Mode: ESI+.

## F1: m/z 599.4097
[107.0861,22] = C8H11+
[119.0858,20] = C9H11+
[121.1011,33] = C9H13+
[143.0856,21] = C11H11+
[165.0917,40] = C10H13O2+
[167.1071,20] = C10H15O2+
[221.1533,97] = C14H21O2+
[233.1540,20] = C15H21O2+
[507.3479,75] = C33H47O4+ (loss of C7H8)
[599.4091,100] = C40H55O4+ precursor
Call: The ion is C40H55O4+. RT 7.4 min.

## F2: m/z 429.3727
[57.0707,10] = C4H9+
[71.0862,9] = C5H11+
[85.1018,6] = C6H13+
[163.1118,19] = C11H15O+
[165.0911,100] = C10H13O2+
[177.0910,9] = C11H13O2+
[191.1067,10] = C12H15O2+
[205.1223,13] = C13H17O2+
[219.1382,8] = C14H19O2+
[429.3730,48] = C29H49O2+ precursor
Call: The ion is C29H49O2+. Class: Prenol lipids. RT 7.7 min.

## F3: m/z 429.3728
[57.0707,11] = C4H9+
[71.0862,10] = C5H11+
[149.0962,8] = C10H13O+
[163.1117,20] = C11H15O+
[165.0910,100] = C10H13O2+
[177.0909,9] = C11H13O2+
[191.1066,11] = C12H15O2+
[205.1224,14] = C13H17O2+
[219.1378,9] = C14H19O2+
[429.3726,49] = C29H49O2+ precursor
Call: The ion is C29H49O2+. Class: Prenol lipids. RT 7.8 min.

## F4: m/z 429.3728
[57.0707,10] = C4H9+
[71.0862,10] = C5H11+
[149.0963,7] = C10H13O+
[163.1118,20] = C11H15O+
[165.0910,100] = C10H13O2+
[177.0909,9] = C11H13O2+
[191.1067,9] = C12H15O2+
[205.1223,13] = C13H17O2+
[219.1380,8] = C14H19O2+
[429.3727,52] = C29H49O2+ precursor
Call: The ion is C29H49O2+. RT 7.9 min.

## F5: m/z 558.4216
[57.0345,8] = C3H5O+
[59.0499,100] = C3H7O+
[115.0758,9] = C6H11O2+
[117.0913,68] = C6H13O2+
[175.1329,28] = C9H19O3+
[233.1750,9] = C12H25O4+
Call: Best structure, with high confidence: PPG (9), CC(O)COC(C)COC(C)COC(C)COC(C)COC(C)COC(C)COC(C)COC(C)CO (C27H56O10, [M+NH4]+). Class: Organooxygen compounds. RT 7.2 min.
Chance of each structure for C27H56O10 [M+NH4]+: PPG (9), CC(O)COC(C)COC(C)COC(C)COC(C)COC(C)COC(C)COC(C)COC(C)CO, p=0.97; not listed, p=0.03

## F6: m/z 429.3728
[57.0707,11] = C4H9+
[71.0862,11] = C5H11+
[149.0963,7] = C10H13O+
[163.1118,19] = C11H15O+
[165.0910,100] = C10H13O2+
[177.0909,10] = C11H13O2+
[191.1067,10] = C12H15O2+
[205.1224,13] = C13H17O2+
[219.1381,9] = C14H19O2+
[429.3726,53] = C29H49O2+ precursor
Call: The ion is C29H49O2+. Class: Prenol lipids. RT 7.7 min.

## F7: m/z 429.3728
[57.0707,10] = C4H9+
[71.0862,10] = C5H11+
[149.0963,8] = C10H13O+
[163.1117,20] = C11H15O+
[165.0910,100] = C10H13O2+
[177.0910,8] = C11H13O2+
[191.1066,11] = C12H15O2+
[205.1224,12] = C13H17O2+
[219.1379,9] = C14H19O2+
[429.3727,50] = C29H49O2+ precursor
Call: The ion is C29H49O2+. Class: Prenol lipids. RT 7.8 min.

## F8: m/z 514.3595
[59.0499,48] = C3H7O+
[103.0760,14] = C5H11O2+
[115.0758,5] = C6H11O2+
[117.0911,9] = C6H13O2+
[131.0704,100] = C6H11O3+
[189.1126,7] = C9H17O4+
Call: Likely formula C24H48O10 ([M+NH4]+, ion C24H52NO10+). RT 6.8 min.
Chance of each structure for C24H48O10 [M+NH4]+: CC(O)COC(C)COC(C)COC(C)COC(C)COC(C)COC(C)COC(C)C(=O)O (in silico), p=0.16; CC(O)COC(C)COC(C)COC(C)C(=O)OC(C)COC(C)COC(C)COC(C)CO, p=0.08; CC(O)COC(C)COC(C)COC(C)COC(C)COC(C)COC(C)COCCC(=O)O, p=0.04; not listed, p=0.72

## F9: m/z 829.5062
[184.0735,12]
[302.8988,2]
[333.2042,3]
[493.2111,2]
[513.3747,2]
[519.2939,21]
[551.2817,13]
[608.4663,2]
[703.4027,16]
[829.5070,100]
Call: No confident match or formula. RT 7.5 min.

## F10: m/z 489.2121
[213.0909,72] = C14H13O2+
[229.0860,72] = C14H13O3+
[267.1009,37] = C17H15O3+
[281.1172,37] = C18H17O3+
[285.1125,33] = C17H17O4+
[295.0961,66] = C18H15O4+ (loss of C8H18O5)
[309.1120,100] = C19H17O4+ (loss of C7H16O5)
[327.1232,73] = C19H19O5+ (loss of C7H14O4)
[337.1076,56]
[355.1165,59]
Call: The ion is C26H33O9+. RT 7.2 min.

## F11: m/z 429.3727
[57.0707,10] = C4H9+
[71.0862,11] = C5H11+
[149.0961,7] = C10H13O+
[163.1118,20] = C11H15O+
[165.0911,100] = C10H13O2+
[177.0909,9] = C11H13O2+
[191.1067,10] = C12H15O2+
[205.1223,15] = C13H17O2+
[219.1379,11] = C14H19O2+
[429.3728,56] = C29H49O2+ precursor
Call: The ion is C29H49O2+. Class: Prenol lipids. RT 7.8 min.

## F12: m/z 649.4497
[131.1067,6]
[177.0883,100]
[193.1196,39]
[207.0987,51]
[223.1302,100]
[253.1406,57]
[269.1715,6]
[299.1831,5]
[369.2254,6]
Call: Not annotated. RT 7.3 min.

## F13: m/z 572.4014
[97.1015,5] = C7H13+
[103.0756,11] = C5H11O2+
[117.0913,8] = C6H13O2+
[131.0703,100] = C6H11O3+
[189.1126,9] = C9H17O4+
[247.1536,4] = C12H23O5+
Call: Likely formula C27H54O11 ([M+NH4]+, ion C27H58NO11+). RT 7.2 min.
Chance of each structure for C27H54O11 [M+NH4]+: CC(O)COC(C)COC(C)COC(C)COC(C)COC(C)COC(C)COC(C)COC(C)C(=O)O (in silico), p=0.12; CC(O)COC(C)COC(C)COC(C)COC(C)COC(C)COC(C)COC(C)COCCC(=O)O, p=0.05; CC(O)COC(C)COC(C)COC(C)C(=O)OC(C)COC(C)COC(C)COC(C)COC(C)CO, p=0.05; not listed, p=0.78

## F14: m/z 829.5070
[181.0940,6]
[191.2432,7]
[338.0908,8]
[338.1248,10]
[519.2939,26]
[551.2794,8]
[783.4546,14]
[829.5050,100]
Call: Unknown. RT 7.2 min.

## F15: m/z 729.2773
[204.0656,66] = C11H10NO3+
[269.1285,38] = C16H17N2O2+
[287.1385,31] = C16H19N2O3+
[339.1354,34] = C19H19N2O4+
[411.1194,50] = C21H19N2O7+
[446.1704,31] = C25H24N3O5+
[458.1700,100] = C26H24N3O5+
[593.2411,25]
[611.2520,45] = C34H35N4O7+ (loss of C4H6O4)
[697.2516,73] = C37H37N4O10+ (loss of CH4O)
Call: Tentative: Sao-PxB (C38H40N4O11, [M+H]+), C=CC1=C(C)C(=Cc2[nH]c(C3c4[nH]c(Cc5[nH]c(C=O)c(C)c5CCOC(=O)CC(=O)O)c(C)c4C(=O)C3C(=O)OC)c(CCC(=O)O)c2C)NC1=O, or a close isomer. RT 7.0 min.

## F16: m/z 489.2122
[213.0909,82] = C14H13O2+
[229.0860,58] = C14H13O3+
[267.1015,36] = C17H15O3+
[281.1176,36] = C18H17O3+
[285.1122,31] = C17H17O4+
[295.0962,64] = C18H15O4+ (loss of C8H18O5)
[309.1118,100] = C19H17O4+ (loss of C7H16O5)
[327.1226,59] = C19H19O5+ (loss of C7H14O4)
[337.1071,47]
[355.1184,49] = C20H19O6+ (loss of C6H14O3)
Call: The ion is C26H33O9+. RT 7.3 min.

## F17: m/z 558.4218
[57.0343,7] = C3H5O+
[59.0499,100] = C3H7O+
[99.0809,4] = C6H11O+
[115.0757,7] = C6H11O2+
[117.0912,66] = C6H13O2+
[175.1329,29] = C9H19O3+
[233.1745,9] = C12H25O4+
Call: Best structure, with high confidence: PPG (9), CC(O)COC(C)COC(C)COC(C)COC(C)COC(C)COC(C)COC(C)COC(C)CO (C27H56O10, [M+NH4]+). Class: Organooxygen compounds. RT 7.1 min.
Chance of each structure for C27H56O10 [M+NH4]+: PPG (9), CC(O)COC(C)COC(C)COC(C)COC(C)COC(C)COC(C)COC(C)COC(C)CO, p=0.97; not listed, p=0.03

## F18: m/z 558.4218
[57.0343,7] = C3H5O+
[59.0499,100] = C3H7O+
[99.0806,4] = C6H11O+
[115.0756,5] = C6H11O2+
[117.0913,62] = C6H13O2+
[175.1331,21] = C9H19O3+
[233.1743,8] = C12H25O4+
Call: Best structure, with high confidence: PPG (9), CC(O)COC(C)COC(C)COC(C)COC(C)COC(C)COC(C)COC(C)COC(C)CO (C27H56O10, [M+NH4]+). RT 7.1 min.
Chance of each structure for C27H56O10 [M+NH4]+: PPG (9), CC(O)COC(C)COC(C)COC(C)COC(C)COC(C)COC(C)COC(C)COC(C)CO, p=0.97; not listed, p=0.03

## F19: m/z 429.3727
[57.0707,9] = C4H9+
[71.0862,11] = C5H11+
[149.0961,6] = C10H13O+
[163.1117,21] = C11H15O+
[165.0910,100] = C10H13O2+
[177.0910,9] = C11H13O2+
[191.1065,10] = C12H15O2+
[205.1224,14] = C13H17O2+
[219.1380,10] = C14H19O2+
[429.3729,51] = C29H49O2+ precursor
Call: The ion is C29H49O2+. RT 7.7 min.

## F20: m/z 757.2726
[184.0733,100] = C5H15NO4P+
[185.0770,11]
[558.1863,13] = C21H38NO12P2+ (loss of C9H13NO4)
[590.2134,11]
[602.1761,15] = C22H38NO14P2+ (loss of C8H13NO2)
[603.1844,14]
[634.2028,53] = C23H42NO15P2+ (loss of C7H9NO)
[693.2180,9] = C28H43N2O14P2+ (loss of C2H8O2)
Call: Precursor ion composition C30H51N2O16P2+; no structure assigned. RT 6.9 min.

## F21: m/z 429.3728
[57.0707,11] = C4H9+
[71.0862,9] = C5H11+
[149.0963,7] = C10H13O+
[163.1118,20] = C11H15O+
[165.0910,100] = C10H13O2+
[177.0910,8] = C11H13O2+
[191.1067,10] = C12H15O2+
[205.1224,13] = C13H17O2+
[219.1379,9] = C14H19O2+
[429.3727,51] = C29H49O2+ precursor
Call: The ion is C29H49O2+. Class: Prenol lipids. RT 7.8 min.

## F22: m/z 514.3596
[59.0499,45] = C3H7O+
[103.0757,13] = C5H11O2+
[117.0913,8] = C6H13O2+
[131.0704,100] = C6H11O3+
[189.1119,6] = C9H17O4+
Call: Likely formula C24H48O10 ([M+NH4]+, ion C24H52NO10+). RT 6.8 min.
Chance of each structure for C24H48O10 [M+NH4]+: CC(O)COC(C)COC(C)COC(C)COC(C)COC(C)COC(C)COC(C)C(=O)O (in silico), p=0.16; CC(O)COC(C)COC(C)COC(C)C(=O)OC(C)COC(C)COC(C)COC(C)CO, p=0.08; CC(O)COC(C)COC(C)COC(C)COC(C)COC(C)COC(C)COCCC(=O)O, p=0.04; not listed, p=0.72

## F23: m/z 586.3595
[109.1015,51] = C8H13+
[121.1015,27] = C9H13+
[269.1901,27] = C19H25O+
[285.1851,46] = C19H25O2+
[287.2003,46] = C19H27O2+
[297.1851,48] = C20H25O2+
[303.1953,34] = C19H27O3+
[315.1953,100] = C20H27O3+
[377.2687,24] = C23H37O4+
[389.2683,24] = C24H37O4+ (loss of C6H15NO6)
Call: Likely formula C30H48O10 ([M+NH4]+, ion C30H52NO10+). RT 7.1 min.

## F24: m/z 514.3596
[59.0499,47] = C3H7O+
[103.0757,14] = C5H11O2+
[117.0912,9] = C6H13O2+
[131.0703,100] = C6H11O3+
[189.1123,5] = C9H17O4+
Call: Likely formula C24H48O10 ([M+NH4]+, ion C24H52NO10+). RT 6.8 min.
Chance of each structure for C24H48O10 [M+NH4]+: CC(O)COC(C)COC(C)COC(C)COC(C)COC(C)COC(C)COC(C)C(=O)O (in silico), p=0.16; CC(O)COC(C)COC(C)COC(C)C(=O)OC(C)COC(C)COC(C)COC(C)CO, p=0.08; CC(O)COC(C)COC(C)COC(C)COC(C)COC(C)COC(C)COCCC(=O)O, p=0.04; not listed, p=0.72

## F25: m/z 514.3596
[59.0499,43] = C3H7O+
[103.0757,17] = C5H11O2+
[115.0755,8] = C6H11O2+
[117.0911,10] = C6H13O2+
[131.0704,100] = C6H11O3+
[189.1120,5] = C9H17O4+
[338.0881,4]
Call: Likely formula C24H48O10 ([M+NH4]+, ion C24H52NO10+). RT 6.8 min.
Chance of each structure for C24H48O10 [M+NH4]+: CC(O)COC(C)COC(C)COC(C)COC(C)COC(C)COC(C)COC(C)C(=O)O (in silico), p=0.16; CC(O)COC(C)COC(C)COC(C)C(=O)OC(C)COC(C)COC(C)COC(C)CO, p=0.08; CC(O)COC(C)COC(C)COC(C)COC(C)COC(C)COC(C)COCCC(=O)O, p=0.04; not listed, p=0.72

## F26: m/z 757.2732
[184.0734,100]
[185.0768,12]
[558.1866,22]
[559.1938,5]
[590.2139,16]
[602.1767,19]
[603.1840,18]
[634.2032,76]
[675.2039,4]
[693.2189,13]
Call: Unknown. RT 6.9 min.

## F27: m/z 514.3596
[59.0499,46] = C3H7O+
[103.0759,14] = C5H11O2+
[117.0913,8] = C6H13O2+
[131.0704,100] = C6H11O3+
[189.1123,5] = C9H17O4+
Call: Likely formula C24H48O10 ([M+NH4]+, ion C24H52NO10+). RT 6.8 min.
Chance of each structure for C24H48O10 [M+NH4]+: CC(O)COC(C)COC(C)COC(C)COC(C)COC(C)COC(C)COC(C)C(=O)O (in silico), p=0.16; CC(O)COC(C)COC(C)COC(C)C(=O)OC(C)COC(C)COC(C)COC(C)CO, p=0.08; CC(O)COC(C)COC(C)COC(C)COC(C)COC(C)COC(C)COCCC(=O)O, p=0.04; not listed, p=0.72

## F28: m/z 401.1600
[213.0912,14] = C14H13O2+ (loss of C8H12O5)
[253.1223,13] = C17H17O2+ (loss of C5H8O5)
[277.1220,20] = C19H17O2+ (loss of C3H8O5)
[295.1321,56] = C19H19O3+ (loss of C3H6O4)
[305.1171,36] = C20H17O3+ (loss of C2H8O4)
[308.1043,22] = C19H16O4+•
[313.1427,29] = C19H21O4+ (loss of C3H4O3)
[323.1275,63] = C20H19O4+ (loss of C2H6O3)
[326.1147,100] = C19H18O5+•
[341.1381,43] = C20H21O5+ (loss of C2H4O2)
Call: The ion is C22H25O7+. Class: Prenol lipids. RT 7.0 min.

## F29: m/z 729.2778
[204.0654,48] = C11H10NO3+
[269.1282,26] = C16H17N2O2+
[287.1383,38] = C16H19N2O3+
[365.1113,26] = C17H19NO8+•
[411.1185,43] = C21H19N2O7+
[446.1689,25] = C22H26N2O8+•
[458.1714,100] = C26H24N3O5+
[611.2498,41]
[653.2578,30]
[697.2498,86] = C37H37N4O10+ (loss of CH4O)
Call: Level 2: Sao-PxB | C38H40N4O11 | [M+H]+ | C=CC1=C(C)C(=Cc2[nH]c(C3c4[nH]c(Cc5[nH]c(C=O)c(C)c5CCOC(=O)CC(=O)O)c(C)c4C(=O)C3C(=O)OC)c(CCC(=O)O)c2C)NC1=O. RT 6.8 min.

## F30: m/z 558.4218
[57.0343,12] = C3H5O+
[59.0499,100] = C3H7O+
[99.0809,6] = C6H11O+
[101.0963,4] = C6H13O+
[115.0756,11] = C6H11O2+
[117.0912,69] = C6H13O2+
[175.1328,22] = C9H19O3+
[233.1745,9] = C12H25O4+
Call: Best structure, with high confidence: PPG (9), CC(O)COC(C)COC(C)COC(C)COC(C)COC(C)COC(C)COC(C)COC(C)CO (C27H56O10, [M+NH4]+). Class: Organooxygen compounds. RT 7.2 min.
Chance of each structure for C27H56O10 [M+NH4]+: PPG (9), CC(O)COC(C)COC(C)COC(C)COC(C)COC(C)COC(C)COC(C)COC(C)CO, p=0.96; not listed, p=0.04

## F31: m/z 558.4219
[57.0342,11] = C3H5O+
[59.0499,100] = C3H7O+
[99.0808,6] = C6H11O+
[101.0964,5] = C6H13O+
[115.0758,9] = C6H11O2+
[117.0912,74] = C6H13O2+
[175.1332,25] = C9H19O3+
[233.1752,8] = C12H25O4+
[338.1180,6]
Call: Best structure, with high confidence: PPG (9), CC(O)COC(C)COC(C)COC(C)COC(C)COC(C)COC(C)COC(C)COC(C)CO (C27H56O10, [M+NH4]+). Class: Organooxygen compounds. RT 7.1 min.
Chance of each structure for C27H56O10 [M+NH4]+: PPG (9), CC(O)COC(C)COC(C)COC(C)COC(C)COC(C)COC(C)COC(C)COC(C)CO, p=0.96; not listed, p=0.04

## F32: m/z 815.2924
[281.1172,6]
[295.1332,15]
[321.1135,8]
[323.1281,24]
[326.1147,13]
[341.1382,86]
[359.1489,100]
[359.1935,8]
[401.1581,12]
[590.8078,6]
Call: Unassigned. RT 6.9 min.

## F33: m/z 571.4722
[55.0550,21] = C4H7+
[67.0549,20] = C5H7+
[69.0706,36] = C5H9+
[81.0705,27] = C6H9+
[83.0861,44] = C6H11+
[93.0704,28] = C7H9+
[95.0860,25] = C7H11+
[97.1016,44] = C7H13+
[121.1014,26] = C9H13+
[571.4722,100] = C37H63O4+ precursor
Call: The ion is C37H63O4+. Class: Glycerolipids. RT 7.3 min.

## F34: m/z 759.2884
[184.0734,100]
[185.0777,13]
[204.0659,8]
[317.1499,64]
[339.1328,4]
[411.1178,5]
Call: No confident match or formula. RT 6.9 min.

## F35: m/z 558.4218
[57.0343,7] = C3H5O+
[59.0499,100] = C3H7O+
[115.0756,4] = C6H11O2+
[117.0913,74] = C6H13O2+
[175.1329,23] = C9H19O3+
[233.1737,8]
Call: Best structure, with high confidence: PPG (9), CC(O)COC(C)COC(C)COC(C)COC(C)COC(C)COC(C)COC(C)COC(C)CO (C27H56O10, [M+NH4]+). Class: Organooxygen compounds. RT 7.1 min.
Chance of each structure for C27H56O10 [M+NH4]+: PPG (9), CC(O)COC(C)COC(C)COC(C)COC(C)COC(C)COC(C)COC(C)COC(C)CO, p=0.97; not listed, p=0.03

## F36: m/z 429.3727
[57.0707,10] = C4H9+
[71.0862,10] = C5H11+
[149.0962,7] = C10H13O+
[163.1118,21] = C11H15O+
[165.0910,100] = C10H13O2+
[177.0909,8] = C11H13O2+
[191.1066,9] = C12H15O2+
[205.1224,14] = C13H17O2+
[219.1379,9] = C14H19O2+
[429.3727,52] = C29H49O2+ precursor
Call: The ion is C29H49O2+. Class: Prenol lipids. RT 7.8 min.

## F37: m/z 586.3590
[109.1015,50] = C8H13+
[269.1894,29] = C19H25O+
[285.1854,48] = C19H25O2+
[287.1998,47] = C19H27O2+
[297.1846,48] = C20H25O2+
[303.1953,33] = C19H27O3+
[315.1954,100] = C20H27O3+
[371.2577,32]
[377.2685,72] = C23H37O4+
[389.2683,38] = C24H37O4+ (loss of C6H15NO6)
Call: Likely formula C30H48O10 ([M+NH4]+, ion C30H52NO10+). RT 7.2 min.

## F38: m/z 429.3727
[57.0707,10] = C4H9+
[71.0862,9] = C5H11+
[149.0961,7] = C10H13O+
[163.1117,20] = C11H15O+
[165.0910,100] = C10H13O2+
[177.0910,9] = C11H13O2+
[191.1065,11] = C12H15O2+
[205.1223,12] = C13H17O2+
[219.1377,9] = C14H19O2+
[429.3727,53] = C29H49O2+ precursor
Call: The ion is C29H49O2+. RT 7.7 min.

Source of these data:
Organism: Plectranthus barbatus
Mass spectrometer: Orbitrap Fusion
Material: leaf
Setting: botanical garden, adult live plants
Project: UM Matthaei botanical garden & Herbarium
Tags: Plant peptides
Accession: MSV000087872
